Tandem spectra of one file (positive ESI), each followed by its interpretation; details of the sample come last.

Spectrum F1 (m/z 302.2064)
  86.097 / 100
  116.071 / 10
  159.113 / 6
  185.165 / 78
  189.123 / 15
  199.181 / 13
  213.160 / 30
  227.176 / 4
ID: C14H28N3O4+; most likely C14H27N3O4 as [M+H]+. No structure assigned. Class: Polypeptides. Eluted at 64 s.
Annotated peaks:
- 86.097 C5H12N+
- 116.071 C5H10NO2+
- 159.113 C7H15N2O2+
- 185.165 C10H21N2O+
- 189.123 C8H17N2O3+
- 199.181 C11H23N2O+
- 213.160 C11H21N2O2+
- 227.176 C12H23N2O2+

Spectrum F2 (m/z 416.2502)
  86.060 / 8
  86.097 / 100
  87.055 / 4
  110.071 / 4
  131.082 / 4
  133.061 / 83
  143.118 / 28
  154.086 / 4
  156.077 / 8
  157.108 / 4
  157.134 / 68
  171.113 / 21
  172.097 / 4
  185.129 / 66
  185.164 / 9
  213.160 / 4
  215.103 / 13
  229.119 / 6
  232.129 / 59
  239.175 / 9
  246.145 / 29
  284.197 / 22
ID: C18H34N5O6+; most likely C18H33N5O6 as [M+H]+. No structure assigned. Class: Polypeptides. Eluted at 60 s.
Ranked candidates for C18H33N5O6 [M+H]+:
- 0.07 CC(C)CC(NC(=O)C(C)N)C(=O)NC(C(=O)NC(CC(N)=O)C(=O)O)C(C)C (in silico)
- 0.04 CCC(C)C(NC(=O)C(C)N)C(=O)NC(C(=O)NC(CC(N)=O)C(=O)O)C(C)C (in silico)
- 0.89 something else
Annotated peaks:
- 86.060 C4H8NO+
- 86.097 C5H12N+
- 87.055 C3H7N2O+
- 131.082 C5H11N2O2+
- 133.061 C4H9N2O3+
- 143.118 C7H15N2O+
- 156.077 C6H10N3O2+
- 157.134 C8H17N2O+
- 171.113 C8H15N2O2+
- 185.129 C9H17N2O2+
- 185.164 C10H21N2O+
- 213.160 C11H21N2O2+
- 215.103 C9H15N2O4+
- 229.119 C10H17N2O4+
- 232.129 C9H18N3O4+
- 239.175 C13H23N2O2+
- 246.145 C10H20N3O4+
- 284.197 C14H26N3O3+

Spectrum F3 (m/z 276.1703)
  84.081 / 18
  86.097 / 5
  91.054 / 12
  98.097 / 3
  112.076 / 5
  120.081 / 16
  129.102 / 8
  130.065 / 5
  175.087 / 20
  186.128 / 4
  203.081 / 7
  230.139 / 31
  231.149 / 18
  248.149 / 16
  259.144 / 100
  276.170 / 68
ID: The ion is C15H22N3O2+. Class: Carboxylic acids and derivatives. Eluted at 46 s.
Ranked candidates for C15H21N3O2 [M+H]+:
- 0.41 3-(4-aminobutyl)-6-benzylpiperazine-2,5-dione, NCCCCC1NC(=O)C(Cc2ccccc2)NC1=O
- 0.59 something else
Annotated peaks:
- 84.081 C5H10N+
- 86.097 C5H12N+
- 91.054 C7H7+
- 112.076 C6H10NO+
- 120.081 C8H10N+
- 129.102 C6H13N2O+
- 130.065 C9H8N+
- 175.087 C10H11N2O+
- 186.128 C13H16N+
- 203.081 C11H11N2O2+
- 231.149 C14H19N2O+
- 259.144 C15H19N2O2+
- 276.170 C15H22N3O2+ precursor

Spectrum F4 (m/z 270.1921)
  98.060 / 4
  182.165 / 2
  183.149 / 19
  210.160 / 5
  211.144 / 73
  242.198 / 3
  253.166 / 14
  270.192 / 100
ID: The ion is C12H24N5O2+. Class: Carboxylic acids and derivatives. Eluted at 64 s.
Annotated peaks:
- 98.060 C5H8NO+
- 183.149 C10H19N2O+
- 210.160 C11H20N3O+
- 211.144 C11H19N2O2+
- 253.166 C12H21N4O2+
- 270.192 C12H24N5O2+ precursor

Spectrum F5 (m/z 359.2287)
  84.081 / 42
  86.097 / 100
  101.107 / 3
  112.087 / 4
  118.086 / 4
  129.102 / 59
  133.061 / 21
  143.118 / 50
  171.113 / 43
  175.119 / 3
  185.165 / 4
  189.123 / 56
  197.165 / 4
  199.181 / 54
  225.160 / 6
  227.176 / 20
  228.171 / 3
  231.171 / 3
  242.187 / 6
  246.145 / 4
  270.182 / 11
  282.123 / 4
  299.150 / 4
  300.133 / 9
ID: C16H31N4O5+; most likely C16H30N4O5 as [M+H]+. No structure assigned. Class: Polypeptides. Eluted at 51 s.
Annotated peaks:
- 84.081 C5H10N+
- 86.097 C5H12N+
- 118.086 C5H12NO2+
- 129.102 C6H13N2O+
- 133.061 C4H9N2O3+
- 143.118 C7H15N2O+
- 171.113 C8H15N2O2+
- 185.165 C10H21N2O+
- 189.123 C8H17N2O3+
- 199.181 C11H23N2O+
- 225.160 C12H21N2O2+
- 227.176 C12H23N2O2+
- 242.187 C12H24N3O2+
- 246.145 C10H20N3O4+
- 270.182 C13H24N3O3+

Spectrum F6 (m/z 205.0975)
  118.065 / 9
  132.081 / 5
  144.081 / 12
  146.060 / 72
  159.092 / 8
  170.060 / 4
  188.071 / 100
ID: Neutral formula C11H12N2O2 ([M+H]+); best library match Tryptophan, SMILES NC(Cc1c[nH]c2ccccc12)C(=O)O. Ambiguous: O=C(O)CNCc1c[nH]c2ccccc12 fits too. Belongs to Indoles and derivatives. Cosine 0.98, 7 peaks. Eluted at 62 s.
Annotated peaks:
- 118.065 C8H8N+
- 132.081 C9H10N+
- 144.081 C10H10N+
- 146.060 C9H8NO+
- 159.092 C10H11N2+
- 170.060 C11H8NO+
- 188.071 C11H10NO2+

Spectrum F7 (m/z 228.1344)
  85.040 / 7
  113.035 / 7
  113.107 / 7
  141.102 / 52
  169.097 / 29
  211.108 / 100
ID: C10H18N3O3+; most likely C10H17N3O3 as [M+H]+. No structure assigned. Class: Carboxylic acids and derivatives. Eluted at 45 s.
Ranked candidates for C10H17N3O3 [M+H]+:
- 0.39 Cordycedipeptide A, CCC(C)C1NC(=O)C(CC(N)=O)NC1=O
- 0.20 CC(C)CC1NC(=O)C(CC(N)=O)NC1=O
- 0.41 something else
Annotated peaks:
- 85.040 C3H5N2O+
- 113.035 C4H5N2O2+
- 113.107 C6H13N2+
- 141.102 C7H13N2O+
- 169.097 C8H13N2O2+
- 211.108 C10H15N2O3+

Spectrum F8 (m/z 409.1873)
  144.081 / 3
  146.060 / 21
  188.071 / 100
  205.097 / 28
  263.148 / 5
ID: The ion is C22H25N4O4+. Class: Indoles and derivatives. Eluted at 66 s.
Ranked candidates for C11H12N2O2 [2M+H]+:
- 0.30 Tryptophan, NC(Cc1c[nH]c2ccccc12)C(=O)O
- 0.70 something else
Annotated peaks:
- 146.060 C9H8NO+
- 188.071 C11H10NO2+
- 205.097 C11H13N2O2+

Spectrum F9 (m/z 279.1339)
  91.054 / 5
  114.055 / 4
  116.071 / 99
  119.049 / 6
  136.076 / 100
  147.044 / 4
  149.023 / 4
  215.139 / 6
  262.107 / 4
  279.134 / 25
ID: Level 2: tyrosyl-proline | C14H18N2O4 | [M+H]+ | O=C(O)C1CCCN1C(=O)C(N)Cc1ccc(O)cc1. Belongs to Carboxylic acids and derivatives. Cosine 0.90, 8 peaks. Eluted at 44 s.
Annotated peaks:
- 91.054 C7H7+ benzyl/tropylium
- 114.055 C5H8NO2+
- 116.071 C5H10NO2+
- 119.049 C8H7O+
- 136.076 C8H10NO+ tyrosine immonium
- 147.044 C9H7O2+
- 262.107 C14H16NO4+
- 279.134 C14H19N2O4+ precursor

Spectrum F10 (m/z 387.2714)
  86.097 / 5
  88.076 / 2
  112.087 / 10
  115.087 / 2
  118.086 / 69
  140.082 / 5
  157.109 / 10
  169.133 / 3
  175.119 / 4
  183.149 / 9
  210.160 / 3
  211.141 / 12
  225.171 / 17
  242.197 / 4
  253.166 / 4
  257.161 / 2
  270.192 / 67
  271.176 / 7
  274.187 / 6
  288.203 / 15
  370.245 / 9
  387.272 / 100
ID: C17H35N6O4+; most likely C17H34N6O4 as [M+H]+. No structure assigned. Eluted at 49 s.
Annotated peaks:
- 86.097 C5H12N+
- 112.087 C5H10N3+
- 118.086 C5H12NO2+
- 140.082 C6H10N3O+
- 157.109 C6H13N4O+
- 175.119 C6H15N4O2+
- 183.149 C10H19N2O+
- 210.160 C11H20N3O+
- 211.141 C6H19N4O4+
- 225.171 C11H21N4O+
- 242.197 C11H24N5O+
- 253.166 C12H21N4O2+
- 270.192 C12H24N5O2+
- 271.176 C12H23N4O3+
- 274.187 C11H24N5O3+
- 288.203 C12H26N5O3+
- 370.245 C17H32N5O4+
- 387.272 C17H35N6O4+ precursor

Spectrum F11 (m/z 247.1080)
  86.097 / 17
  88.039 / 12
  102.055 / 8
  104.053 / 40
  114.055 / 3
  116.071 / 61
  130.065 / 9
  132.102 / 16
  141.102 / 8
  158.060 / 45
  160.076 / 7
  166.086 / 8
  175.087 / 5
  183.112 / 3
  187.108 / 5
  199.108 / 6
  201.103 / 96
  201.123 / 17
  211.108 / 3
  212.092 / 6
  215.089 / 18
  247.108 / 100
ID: C13H15N2O3+; most likely C13H14N2O3 as [M+H]+. No structure assigned. Eluted at 43 s.
Annotated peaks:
- 88.039 C3H6NO2+
- 102.055 C4H8NO2+
- 116.071 C5H10NO2+
- 130.065 C9H8N+
- 158.060 C10H8NO+
- 160.076 C10H10NO+
- 166.086 C9H12NO2+
- 175.087 C10H11N2O+
- 201.103 C12H13N2O+
- 247.108 C13H15N2O3+ precursor

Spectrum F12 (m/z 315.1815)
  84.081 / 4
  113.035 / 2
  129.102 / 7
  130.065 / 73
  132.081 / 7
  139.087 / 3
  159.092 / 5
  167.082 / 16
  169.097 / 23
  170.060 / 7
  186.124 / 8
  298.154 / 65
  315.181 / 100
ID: Best ion formula, uncertain: C17H23N4O2+. Eluted at 49 s.
Annotated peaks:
- 84.081 C5H10N+
- 129.102 C6H13N2O+
- 130.065 C9H8N+
- 132.081 C9H10N+
- 139.087 C7H11N2O+
- 159.092 C10H11N2+
- 167.082 C8H11N2O2+
- 169.097 C8H13N2O2+
- 170.060 C11H8NO+
- 186.124 C8H16N3O2+
- 298.154 C17H20N3O2+
- 315.181 C17H23N4O2+ precursor

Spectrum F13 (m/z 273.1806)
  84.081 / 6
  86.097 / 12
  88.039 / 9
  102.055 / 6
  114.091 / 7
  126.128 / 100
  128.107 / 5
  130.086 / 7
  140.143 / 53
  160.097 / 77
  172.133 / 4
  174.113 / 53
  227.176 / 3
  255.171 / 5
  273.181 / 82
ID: Best ion formula, uncertain: C13H25N2O4+. Eluted at 61 s.
Annotated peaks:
- 84.081 C5H10N+
- 86.097 C5H12N+
- 88.039 C3H6NO2+
- 102.055 C4H8NO2+
- 114.091 C6H12NO+
- 126.128 C8H16N+
- 128.107 C7H14NO+
- 130.086 C6H12NO2+
- 140.143 C9H18N+
- 160.097 C7H14NO3+
- 172.133 C9H18NO2+
- 174.113 C8H16NO3+
- 255.171 C13H23N2O3+
- 273.181 C13H25N2O4+ precursor

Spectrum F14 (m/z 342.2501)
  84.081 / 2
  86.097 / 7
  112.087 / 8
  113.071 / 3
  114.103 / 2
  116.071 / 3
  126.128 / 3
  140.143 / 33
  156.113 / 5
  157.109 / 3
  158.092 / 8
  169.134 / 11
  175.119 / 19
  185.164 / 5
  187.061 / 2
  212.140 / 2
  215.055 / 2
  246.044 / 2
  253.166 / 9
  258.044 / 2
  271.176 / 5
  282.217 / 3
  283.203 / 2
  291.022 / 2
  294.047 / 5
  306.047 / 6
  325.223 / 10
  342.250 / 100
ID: C16H32N5O3+; most likely C16H31N5O3 as [M+H]+. No structure assigned. Class: Carboxylic acids and derivatives. Eluted at 54 s.
Annotated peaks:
- 84.081 C5H10N+
- 86.097 C5H12N+
- 112.087 C5H10N3+
- 113.071 C5H9N2O+
- 114.103 C5H12N3+
- 116.071 C5H10NO2+
- 126.128 C8H16N+
- 140.143 C9H18N+
- 156.113 C7H14N3O+
- 157.109 C6H13N4O+
- 158.092 C6H12N3O2+
- 169.134 C9H17N2O+
- 175.119 C6H15N4O2+
- 212.140 C10H18N3O2+
- 253.166 C12H21N4O2+
- 271.176 C12H23N4O3+
- 282.217 C15H28N3O2+
- 283.203 C15H27N2O3+
- 325.223 C16H29N4O3+
- 342.250 C16H32N5O3+ precursor

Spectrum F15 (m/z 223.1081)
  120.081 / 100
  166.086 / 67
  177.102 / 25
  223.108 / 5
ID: [M+H]+ of Glycyl-L-phenylalanine (C11H14N2O3); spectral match. NCC(=O)NC(Cc1ccccc1)C(=O)O No standard was run, so an isomer is possible. Compound class: Organic acids and derivatives > Carboxylic acids and derivatives. Eluted at 61 s.
Annotated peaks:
- 120.081 C8H10N+ phenylalanine immonium
- 166.086 C9H12NO2+
- 177.102 C10H13N2O+
- 223.108 C11H15N2O3+ precursor

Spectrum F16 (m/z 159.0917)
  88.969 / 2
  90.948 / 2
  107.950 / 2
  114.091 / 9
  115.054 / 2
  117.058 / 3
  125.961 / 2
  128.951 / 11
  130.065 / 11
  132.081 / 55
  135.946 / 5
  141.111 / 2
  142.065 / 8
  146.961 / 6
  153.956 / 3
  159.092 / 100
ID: The ion is C10H11N2+. Eluted at 65 s.
Annotated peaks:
- 115.054 C9H7+
- 130.065 C9H8N+
- 132.081 C9H10N+
- 142.065 C10H8N+
- 159.092 C10H11N2+ precursor

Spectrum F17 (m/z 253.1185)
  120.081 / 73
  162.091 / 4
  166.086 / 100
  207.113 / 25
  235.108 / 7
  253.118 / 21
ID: [M+H]+ of C12H16N2O4. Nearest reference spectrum Ser-phe, NC(CO)C(=O)NC(Cc1ccccc1)C(=O)O; the fit is partial, so an isomer is as likely. Compound class: Organic acids and derivatives / Carboxylic acids and derivatives. Eluted at 55 s.
Annotated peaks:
- 120.081 C8H10N+
- 162.091 C10H12NO+
- 166.086 C9H12NO2+
- 207.113 C11H15N2O2+
- 235.108 C12H15N2O3+
- 253.118 C12H17N2O4+ precursor

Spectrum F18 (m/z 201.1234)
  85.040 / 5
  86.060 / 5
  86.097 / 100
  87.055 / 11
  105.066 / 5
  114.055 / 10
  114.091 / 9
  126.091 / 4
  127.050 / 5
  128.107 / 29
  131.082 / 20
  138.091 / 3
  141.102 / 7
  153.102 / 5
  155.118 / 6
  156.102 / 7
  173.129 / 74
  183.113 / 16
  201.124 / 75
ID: The ion is C9H17N2O3+. Class: Carboxylic acids and derivatives. Eluted at 57 s.
Annotated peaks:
- 85.040 C3H5N2O+
- 86.060 C4H8NO+
- 86.097 C5H12N+
- 87.055 C3H7N2O+
- 105.066 C3H9N2O2+
- 114.055 C5H8NO2+
- 114.091 C6H12NO+
- 127.050 C5H7N2O2+
- 128.107 C7H14NO+
- 131.082 C5H11N2O2+
- 141.102 C7H13N2O+
- 153.102 C8H13N2O+
- 155.118 C8H15N2O+
- 156.102 C8H14NO2+
- 173.129 C8H17N2O2+
- 183.113 C9H15N2O2+
- 201.124 C9H17N2O3+ precursor

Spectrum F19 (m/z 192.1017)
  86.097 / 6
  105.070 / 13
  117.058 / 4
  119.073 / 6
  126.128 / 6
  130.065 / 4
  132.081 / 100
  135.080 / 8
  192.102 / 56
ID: The ion is C11H14NO2+. Eluted at 57 s.
Annotated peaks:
- 105.070 C8H9+
- 130.065 C9H8N+
- 132.081 C9H10N+
- 135.080 C9H11O+
- 192.102 C11H14NO2+ precursor

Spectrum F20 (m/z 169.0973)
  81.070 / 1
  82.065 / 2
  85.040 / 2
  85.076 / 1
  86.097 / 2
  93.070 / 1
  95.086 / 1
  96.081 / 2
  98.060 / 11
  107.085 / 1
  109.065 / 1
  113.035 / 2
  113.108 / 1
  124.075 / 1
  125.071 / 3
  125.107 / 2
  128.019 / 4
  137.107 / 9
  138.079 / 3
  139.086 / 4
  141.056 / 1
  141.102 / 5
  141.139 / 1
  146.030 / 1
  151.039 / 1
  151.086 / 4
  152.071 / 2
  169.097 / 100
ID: The ion is C8H13N2O2+. Eluted at 42 s.
Annotated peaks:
- 81.070 C6H9+
- 82.065 C5H8N+
- 85.040 C3H5N2O+
- 85.076 C4H9N2+
- 86.097 C5H12N+
- 93.070 C7H9+
- 95.086 C7H11+
- 96.081 C6H10N+
- 98.060 C5H8NO+
- 109.065 C7H9O+
- 113.035 C4H5N2O2+
- 113.108 C6H13N2+
- 124.075 C7H10NO+
- 125.071 C6H9N2O+
- 125.107 C7H13N2+
- 138.079 C7H10N2O+•
- 139.086 C7H11N2O+
- 141.102 C7H13N2O+
- 151.086 C8H11N2O+
- 152.071 C8H10NO2+
- 169.097 C8H13N2O2+ precursor

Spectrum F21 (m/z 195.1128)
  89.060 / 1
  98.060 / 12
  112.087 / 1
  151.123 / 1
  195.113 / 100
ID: The ion is C10H15N2O2+. Eluted at 50 s.
Annotated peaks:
- 98.060 C5H8NO+
- 151.123 C9H15N2+
- 195.113 C10H15N2O2+ precursor

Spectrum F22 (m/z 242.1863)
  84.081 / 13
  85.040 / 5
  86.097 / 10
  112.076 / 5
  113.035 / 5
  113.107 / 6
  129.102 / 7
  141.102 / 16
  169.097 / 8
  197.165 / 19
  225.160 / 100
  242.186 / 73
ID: C12H24N3O2+; most likely C12H23N3O2 as [M+H]+. No structure assigned. Eluted at 51 s.
Ranked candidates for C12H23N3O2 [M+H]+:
- 0.40 3-(4-aminobutyl)-6-(2-methylpropyl)piperazine-2,5-dione, CC(C)CC1NC(=O)C(CCCCN)NC1=O
- 0.10 3-(4-aminobutyl)-6-[(2S)-butan-2-yl]piperazine-2,5-dione, CCC(C)C1NC(=O)C(CCCCN)NC1=O (in silico)
- 0.50 something else
Annotated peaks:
- 84.081 C5H10N+
- 85.040 C3H5N2O+
- 86.097 C5H12N+
- 112.076 C6H10NO+
- 113.035 C4H5N2O2+
- 113.107 C6H13N2+
- 129.102 C6H13N2O+
- 141.102 C7H13N2O+
- 169.097 C8H13N2O2+
- 197.165 C11H21N2O+
- 225.160 C12H21N2O2+
- 242.186 C12H24N3O2+ precursor

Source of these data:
Source: Amycolatopsis
MS platform: Q-Exactive
Study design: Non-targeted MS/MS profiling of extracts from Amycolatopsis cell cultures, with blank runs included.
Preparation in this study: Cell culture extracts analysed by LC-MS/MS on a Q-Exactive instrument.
Sample metadata: material: cell culture extract; method: Q-Exactive LC-MS/MS
Project: Amycolatopsis Extracts
MassIVE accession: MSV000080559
